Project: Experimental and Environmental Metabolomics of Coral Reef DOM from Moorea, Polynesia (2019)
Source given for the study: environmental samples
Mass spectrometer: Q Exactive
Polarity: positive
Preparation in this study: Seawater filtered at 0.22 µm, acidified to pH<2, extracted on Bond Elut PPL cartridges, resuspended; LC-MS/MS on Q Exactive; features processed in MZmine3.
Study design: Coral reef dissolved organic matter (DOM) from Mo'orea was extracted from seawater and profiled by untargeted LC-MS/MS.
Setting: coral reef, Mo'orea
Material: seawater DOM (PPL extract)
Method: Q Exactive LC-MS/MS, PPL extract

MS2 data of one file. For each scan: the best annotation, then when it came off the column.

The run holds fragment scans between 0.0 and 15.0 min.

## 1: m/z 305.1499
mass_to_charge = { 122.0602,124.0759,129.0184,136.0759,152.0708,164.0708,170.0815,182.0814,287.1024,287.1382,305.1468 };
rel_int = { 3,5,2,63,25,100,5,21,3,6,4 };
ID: Ion formula C16H21N2O4+; adduct and structure open. It comes off at 4.9 min.
Peaks: 305.1468 precursor; 182.0814 C9H12NO3+; 170.0815 C8H12NO3+; 164.0708 C9H10NO2+; 152.0708 C8H10NO2+; 136.0759 C8H10NO+; 124.0759 C7H10NO+

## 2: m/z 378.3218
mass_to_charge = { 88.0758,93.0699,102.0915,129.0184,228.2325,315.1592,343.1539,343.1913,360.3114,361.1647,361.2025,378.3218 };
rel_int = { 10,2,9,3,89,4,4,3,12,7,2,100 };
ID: Ion formula C20H44NO5+; adduct and structure open. It comes off at 7.5 min.
Peaks: 378.3218 precursor; 360.3114 C20H42NO4+; 228.2325 C14H30NO+; 102.0915 C5H12NO+; 88.0758 C4H10NO+

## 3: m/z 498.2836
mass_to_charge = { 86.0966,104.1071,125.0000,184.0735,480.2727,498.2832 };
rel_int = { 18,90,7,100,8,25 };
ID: C22H45NO9P+; most likely C22H44NO9P as [M+H]+. No structure assigned. It comes off at 7.6 min.
Peaks: 498.2832 precursor; 480.2727 C22H43NO8P+; 184.0735 C5H15NO4P+; 125.0000 C2H6O4P+; 104.1071 C5H14NO+; 86.0966 C5H12N+

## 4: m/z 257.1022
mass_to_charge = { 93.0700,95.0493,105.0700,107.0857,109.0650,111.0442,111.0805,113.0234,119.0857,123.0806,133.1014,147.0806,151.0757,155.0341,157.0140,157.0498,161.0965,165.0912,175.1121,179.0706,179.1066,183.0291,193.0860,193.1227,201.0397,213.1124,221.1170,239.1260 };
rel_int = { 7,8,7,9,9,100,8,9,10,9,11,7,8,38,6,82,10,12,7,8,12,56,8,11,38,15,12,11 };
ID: Ion formula C12H17O6+; adduct and structure open. It comes off at 4.8 min.
Peaks: 213.1124 C11H17O4+; 201.0397 C8H9O6+; 193.0860 C11H13O3+; 183.0291 C8H7O5+; 179.1066 C11H15O2+; 179.0706 C10H11O3+; 165.0912 C10H13O2+; 161.0965 C11H13O+; 157.0498 C7H9O4+; 157.0140 C6H5O5+; 155.0341 C7H7O4+; 151.0757 C9H11O2+; 147.0806 C10H11O+; 133.1014 C10H13+; 123.0806 C8H11O+; 119.0857 C9H11+; 113.0234 C5H5O3+; 111.0805 C7H11O+; 111.0442 C6H7O2+; 109.0650 C7H9O+; 107.0857 C8H11+; 105.0700 C8H9+; 95.0493 C6H7O+; 93.0700 C7H9+

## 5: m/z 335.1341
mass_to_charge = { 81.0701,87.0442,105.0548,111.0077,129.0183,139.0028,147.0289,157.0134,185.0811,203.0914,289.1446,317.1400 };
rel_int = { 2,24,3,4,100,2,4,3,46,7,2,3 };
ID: Ion formula C14H23O9+; adduct and structure open. It comes off at 5.7 min.
Peaks: 203.0914 C9H15O5+; 185.0811 C9H13O4+; 147.0289 C5H7O5+; 129.0183 C5H5O4+; 111.0077 C5H3O3+; 87.0442 C4H7O2+

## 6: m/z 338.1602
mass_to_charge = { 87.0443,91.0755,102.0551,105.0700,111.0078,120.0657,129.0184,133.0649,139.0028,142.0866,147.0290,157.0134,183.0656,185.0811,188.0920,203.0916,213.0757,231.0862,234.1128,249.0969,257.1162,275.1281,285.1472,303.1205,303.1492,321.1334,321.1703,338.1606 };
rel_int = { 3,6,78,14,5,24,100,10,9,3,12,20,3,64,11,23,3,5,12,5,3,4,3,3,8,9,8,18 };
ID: Ion formula C17H24NO6+; adduct and structure open. It comes off at 5.9 min.
Peaks: 338.1606 precursor; 321.1334 C17H21O6+; 234.1128 C13H16NO3+; 231.0862 C10H15O6+; 203.0916 C9H15O5+; 188.0920 C8H14NO4+; 185.0811 C9H13O4+; 157.0134 C6H5O5+; 147.0290 C5H7O5+; 133.0649 C9H9O+; 129.0184 C5H5O4+; 120.0657 C4H10NO3+; 111.0078 C5H3O3+; 105.0700 C8H9+; 102.0551 C4H8NO2+; 91.0755 C4H11O2+

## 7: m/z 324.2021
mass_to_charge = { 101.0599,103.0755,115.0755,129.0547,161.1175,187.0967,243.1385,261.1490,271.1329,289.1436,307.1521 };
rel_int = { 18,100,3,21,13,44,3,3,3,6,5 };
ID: C14H30NO7+; most likely C14H26O7 as [M+NH4]+. No structure assigned. It comes off at 6.7 min.
Peaks: 161.1175 C8H17O3+; 129.0547 C6H9O3+; 103.0755 C5H11O2+; 101.0599 C5H9O2+

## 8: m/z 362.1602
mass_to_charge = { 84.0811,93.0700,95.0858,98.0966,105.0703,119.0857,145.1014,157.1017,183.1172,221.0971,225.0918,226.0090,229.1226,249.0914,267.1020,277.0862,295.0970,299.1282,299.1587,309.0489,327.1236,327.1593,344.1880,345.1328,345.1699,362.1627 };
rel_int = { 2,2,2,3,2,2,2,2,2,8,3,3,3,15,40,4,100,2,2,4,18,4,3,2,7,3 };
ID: C19H24NO6+; most likely C19H20O6 as [M+NH4]+. No structure assigned. It comes off at 6.9 min.
Peaks: 362.1627 precursor; 327.1236 C19H19O5+; 295.0970 C18H15O4+; 277.0862 C18H13O3+; 267.1020 C17H15O3+; 249.0914 C17H13O2+; 221.0971 C16H13O+

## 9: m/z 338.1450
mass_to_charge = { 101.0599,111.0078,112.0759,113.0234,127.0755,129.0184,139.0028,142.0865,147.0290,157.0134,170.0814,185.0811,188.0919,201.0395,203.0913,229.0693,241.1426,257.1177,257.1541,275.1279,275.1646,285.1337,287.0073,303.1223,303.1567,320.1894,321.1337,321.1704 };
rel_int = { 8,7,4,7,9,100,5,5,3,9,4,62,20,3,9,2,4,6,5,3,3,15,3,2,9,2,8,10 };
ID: Ion formula C13H24NO9+; adduct and structure open. It comes off at 6.3 min.
Peaks: 203.0913 C9H15O5+; 188.0919 C8H14NO4+; 185.0811 C9H13O4+; 157.0134 C6H5O5+; 129.0184 C5H5O4+; 127.0755 C7H11O2+; 113.0234 C5H5O3+; 111.0078 C5H3O3+; 101.0599 C5H9O2+

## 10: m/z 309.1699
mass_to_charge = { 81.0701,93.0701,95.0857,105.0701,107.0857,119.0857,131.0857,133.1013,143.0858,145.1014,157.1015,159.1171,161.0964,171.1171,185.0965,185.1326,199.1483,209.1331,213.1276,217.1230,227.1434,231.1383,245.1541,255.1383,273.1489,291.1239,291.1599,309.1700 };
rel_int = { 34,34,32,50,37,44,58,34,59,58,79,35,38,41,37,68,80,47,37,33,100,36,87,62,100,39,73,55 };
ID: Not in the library, but it fragments like Artemisitene (C=C1C(=O)OC2OC3(C)CCC4C(C)CCC1C24OO3) offset by +28.0313 = +C2H4. (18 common, 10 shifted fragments) Likely C17H24O5, observed as [M+H]+. The scaffold is a hypothesis. It comes off at 5.9 min.
Peaks: 309.1700 precursor; 291.1599 C17H23O4+; 273.1489 C17H21O3+; 255.1383 C17H19O2+; 245.1541 C16H21O2+; 231.1383 C15H19O2+; 227.1434 C16H19O+; 217.1230 C14H17O2+; 213.1276 C15H17O+; 209.1331 C16H17+; 199.1483 C15H19+; 185.1326 C14H17+; 171.1171 C13H15+; 161.0964 C11H13O+; 159.1171 C12H15+; 157.1015 C12H13+; 145.1014 C11H13+; 143.0858 C11H11+; 133.1013 C10H13+; 131.0857 C10H11+; 119.0857 C9H11+; 105.0701 C8H9+; 95.0857 C7H11+; 93.0701 C7H9+

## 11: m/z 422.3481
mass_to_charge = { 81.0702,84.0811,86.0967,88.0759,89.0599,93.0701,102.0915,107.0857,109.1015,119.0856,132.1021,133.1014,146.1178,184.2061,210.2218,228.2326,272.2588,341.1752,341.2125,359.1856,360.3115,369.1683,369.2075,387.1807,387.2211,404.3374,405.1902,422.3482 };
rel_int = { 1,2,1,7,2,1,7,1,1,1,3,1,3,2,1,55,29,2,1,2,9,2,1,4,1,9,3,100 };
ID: Best ion formula, uncertain: C22H48NO6+. It comes off at 7.6 min.
Peaks: 422.3482 precursor; 404.3374 C22H46NO5+; 360.3115 C20H42NO4+; 272.2588 C16H34NO2+; 228.2326 C14H30NO+; 146.1178 C7H16NO2+; 132.1021 C6H14NO2+; 102.0915 C5H12NO+; 88.0759 C4H10NO+

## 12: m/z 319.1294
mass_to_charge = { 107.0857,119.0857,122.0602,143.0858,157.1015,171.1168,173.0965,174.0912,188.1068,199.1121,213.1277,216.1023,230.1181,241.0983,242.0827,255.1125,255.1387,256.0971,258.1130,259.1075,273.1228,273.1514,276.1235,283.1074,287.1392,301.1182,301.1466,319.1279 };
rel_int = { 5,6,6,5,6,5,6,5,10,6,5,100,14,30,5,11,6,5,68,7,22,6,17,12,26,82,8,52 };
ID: Ion formula C16H19N2O5+; adduct and structure open. It comes off at 5.2 min.
Peaks: 319.1279 precursor; 301.1182 C16H17N2O4+; 283.1074 C16H15N2O3+; 276.1235 C15H18NO4+; 273.1228 C15H17N2O3+; 259.1075 C14H15N2O3+; 258.1130 C15H16NO3+; 256.0971 C15H14NO3+; 255.1125 C15H15N2O2+; 241.0983 C14H13N2O2+; 230.1181 C14H16NO2+; 216.1023 C13H14NO2+; 213.1277 C15H17O+; 199.1121 C14H15O+; 188.1068 C12H14NO+; 174.0912 C11H12NO+; 173.0965 C12H13O+; 171.1168 C13H15+; 157.1015 C12H13+; 143.0858 C11H11+; 122.0602 C7H8NO+; 119.0857 C9H11+; 107.0857 C8H11+

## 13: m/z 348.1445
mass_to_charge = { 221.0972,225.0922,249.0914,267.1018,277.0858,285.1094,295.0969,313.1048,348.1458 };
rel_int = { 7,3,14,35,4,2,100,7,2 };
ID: C18H22NO6+; most likely C18H18O6 as [M+NH4]+. No structure assigned. It comes off at 5.7 min.
Peaks: 348.1458 precursor; 295.0969 C18H15O4+; 267.1018 C17H15O3+; 249.0914 C17H13O2+; 221.0972 C16H13O+
Structure candidates for C18H18O6 [M+NH4]+, most likely first: O=C(O)CCc1ccc(O)c(-c2cc(CCC(=O)O)ccc2O)c1: 9%; 2,2-bis(3-hydroxyphenyl)hexanedioic acid, O=C(O)CCCC(C(=O)O)(c1cccc(O)c1)c1cccc(O)c1: 4%; O=C(O)CCc1cccc(O)c1-c1c(O)cccc1CCC(=O)O (in silico): 3%; none of these: 84%

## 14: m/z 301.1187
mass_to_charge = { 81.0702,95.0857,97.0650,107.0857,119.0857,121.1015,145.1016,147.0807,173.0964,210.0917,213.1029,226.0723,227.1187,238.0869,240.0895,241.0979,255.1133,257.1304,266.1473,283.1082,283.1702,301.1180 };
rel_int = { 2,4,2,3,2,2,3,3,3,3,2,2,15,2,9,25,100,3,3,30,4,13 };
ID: C16H17N2O4+; most likely C16H16N2O4 as [M+H]+. No structure assigned. It comes off at 6.1 min.
Peaks: 301.1180 precursor; 283.1082 C16H15N2O3+; 255.1133 C15H15N2O2+; 241.0979 C14H13N2O2+; 227.1187 C14H15N2O+
Structure candidates for C16H16N2O4 [M+H]+, most likely first: C=CC1=C(C)C(=CC2=C(C)C(=CCC(=O)O)C(=O)N2)NC1=O (in silico): 5%; C=CC1=C(C)C(=O)NC1=CC1=C(C)C(=CCC(=O)O)C(=O)N1 (in silico): 5%; none of these: 90%

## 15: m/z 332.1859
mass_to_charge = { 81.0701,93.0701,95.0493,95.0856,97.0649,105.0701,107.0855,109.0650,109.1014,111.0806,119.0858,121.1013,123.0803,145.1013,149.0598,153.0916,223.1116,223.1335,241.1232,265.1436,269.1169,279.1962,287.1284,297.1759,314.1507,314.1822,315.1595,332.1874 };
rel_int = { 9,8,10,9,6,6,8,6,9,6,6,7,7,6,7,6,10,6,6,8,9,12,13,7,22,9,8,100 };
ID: Ion formula C19H26NO4+; adduct and structure open. It comes off at 7.7 min.
Peaks: 332.1874 precursor; 315.1595 C19H23O4+; 314.1507 C19H22O4+•; 287.1284 C17H19O4+; 269.1169 C17H17O3+; 265.1436 C15H21O4+; 241.1232 C16H17O2+; 223.1335 C13H19O3+; 223.1116 C16H15O+; 153.0916 C9H13O2+; 149.0598 C9H9O2+; 145.1013 C11H13+; 123.0803 C8H11O+; 121.1013 C9H13+; 119.0858 C9H11+; 111.0806 C7H11O+; 109.1014 C8H13+; 109.0650 C7H9O+; 107.0855 C8H11+; 105.0701 C8H9+; 97.0649 C6H9O+; 95.0856 C7H11+; 95.0493 C6H7O+; 93.0701 C7H9+; 81.0701 C6H9+

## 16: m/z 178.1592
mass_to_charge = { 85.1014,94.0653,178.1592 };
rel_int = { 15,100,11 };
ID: C12H20N+; most likely C12H19N as [M+H]+. No structure assigned. It comes off at 6.5 min.
Peaks: 178.1592 precursor; 94.0653 C6H8N+; 85.1014 C6H13+

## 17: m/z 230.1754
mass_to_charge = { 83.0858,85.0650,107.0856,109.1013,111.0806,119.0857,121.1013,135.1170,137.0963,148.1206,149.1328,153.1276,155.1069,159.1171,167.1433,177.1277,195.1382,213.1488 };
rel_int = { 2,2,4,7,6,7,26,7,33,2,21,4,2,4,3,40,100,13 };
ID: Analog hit: 2-((1S)-1-Hydroxypentyl)-4-methoxy-2,3-dihydropyran-6-one | CCCCC(O)C1CC(OC)=CC(=O)O1 | [M+NH4]+ | delta -1.9793 | +CH2 -O. 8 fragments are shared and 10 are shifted. Ion C12H24NO3+, neutral C12H20O3. The formula is firmer than the structure. It comes off at 7.0 min.
Peaks: 213.1488 C12H21O3+; 195.1382 C12H19O2+; 177.1277 C12H17O+; 167.1433 C11H19O+; 155.1069 C9H15O2+; 153.1276 C10H17O+; 149.1328 C11H17+; 137.0963 C9H13O+; 135.1170 C10H15+; 121.1013 C9H13+; 119.0857 C9H11+; 111.0806 C7H11O+; 109.1013 C8H13+; 107.0856 C8H11+; 85.0650 C5H9O+; 83.0858 C6H11+
